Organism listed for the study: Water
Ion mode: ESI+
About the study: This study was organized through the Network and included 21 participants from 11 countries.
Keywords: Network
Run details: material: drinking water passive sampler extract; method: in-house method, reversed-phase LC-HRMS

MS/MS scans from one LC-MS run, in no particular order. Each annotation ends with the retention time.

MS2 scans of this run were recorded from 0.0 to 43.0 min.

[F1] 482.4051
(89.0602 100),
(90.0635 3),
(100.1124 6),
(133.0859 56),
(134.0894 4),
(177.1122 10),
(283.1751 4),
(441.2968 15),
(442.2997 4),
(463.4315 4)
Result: Ion C25H56NO7+, likely [M+NH4]+ of C25H52O7; structure open. Likely class: Organooxygen compounds. RT = 29.9 min.
Structure candidates for C25H52O7 [M+NH4]+, most likely first: CCCCCCCCCCCCCOCCOCCOCCOCCOCCOCCO (0.30); CC(C)CCCCCCCCCCOCCOCCOCCOCCOCCOCCO (0.11); something else (0.59)

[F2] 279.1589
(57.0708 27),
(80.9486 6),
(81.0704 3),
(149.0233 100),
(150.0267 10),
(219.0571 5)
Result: Composition C16H23O4+; not identified further. Possibly formed in the source. RT = 26.6 min

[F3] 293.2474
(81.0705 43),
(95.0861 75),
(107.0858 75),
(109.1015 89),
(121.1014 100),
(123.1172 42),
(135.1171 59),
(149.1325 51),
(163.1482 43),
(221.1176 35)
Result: Ion C19H33O2+, likely [M+H]+ of C19H32O2; structure open. RT = 27.2 min.
Structure candidates for C19H32O2 [M+H]+, most likely first: Androstane-3,17-diol, CC12CCC3C(CCC4CC(O)CCC43C)C1CCC2O (0.13); CC(=O)C1CCC2C1(C)CCC1C(C)(C)C(O)CCC12C (0.06); something else (0.81)

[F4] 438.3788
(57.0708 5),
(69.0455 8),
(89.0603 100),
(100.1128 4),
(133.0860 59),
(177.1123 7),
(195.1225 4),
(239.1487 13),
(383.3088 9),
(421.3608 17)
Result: Ion C23H52NO6+, likely [M+NH4]+ of C23H48O6; structure open. RT = 29.9 min.
Structure candidates for C23H48O6 [M+NH4]+, most likely first: 2-[2-[2-[2-(2-tridecoxyethoxy)ethoxy]ethoxy]ethoxy]ethanol, CCCCCCCCCCCCCOCCOCCOCCOCCOCCO (0.30); something else (0.70)

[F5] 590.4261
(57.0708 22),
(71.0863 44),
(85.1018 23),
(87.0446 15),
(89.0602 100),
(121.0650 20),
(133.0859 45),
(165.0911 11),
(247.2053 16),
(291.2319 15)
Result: Ion C31H60NO9+, likely [M+NH4]+ of C31H56O9; structure open. RT = 27.8 min.
Structure candidates for C31H56O9 [M+NH4]+, most likely first: CCCCCCCCCc1ccc(OCCOCCOCCOCCOCCOCCOCCOCCO)cc1 (0.42); CCCCCCC(C)(C)c1ccc(OCCOCCOCCOCCOCCOCCOCCOCCO)cc1 (0.07); CCC(C)CCC(CC)c1ccc(OCCOCCOCCOCCOCCOCCOCCOCCO)cc1 (0.03); something else (0.48)

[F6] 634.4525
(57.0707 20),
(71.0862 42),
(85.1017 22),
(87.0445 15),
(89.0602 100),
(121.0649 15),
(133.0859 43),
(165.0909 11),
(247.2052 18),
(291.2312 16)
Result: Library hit: Nonoxynol-9; C33H60O10; [M+NH4]+; CCCCCCCCCc1ccc(OCCOCCOCCOCCOCCOCCOCCOCCOCCO)cc1. Regioisomers cannot be ruled out by MS2. RT = 27.7 min

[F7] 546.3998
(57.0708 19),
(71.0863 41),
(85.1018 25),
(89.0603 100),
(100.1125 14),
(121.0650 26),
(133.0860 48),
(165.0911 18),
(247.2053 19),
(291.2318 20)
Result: Ion C29H56NO8+, likely [M+NH4]+ of C29H52O8; structure open. Likely class: Phenol ethers. RT = 27.7 min.
Structure candidates for C29H52O8 [M+NH4]+, most likely first: CCCCCCCCCc1ccc(OCCOCCOCCOCCOCCOCCOCCO)cc1 (0.49); CCCCCCC(C)(C)c1ccc(OCCOCCOCCOCCOCCOCCOCCO)cc1 (0.06); CCC(C)CCC(CC)c1ccc(OCCOCCOCCOCCOCCOCCOCCO)cc1 (0.05); CC(C)CCCCCCc1ccc(OCCOCCOCCOCCOCCOCCOCCO)cc1 (0.03); something else (0.37)
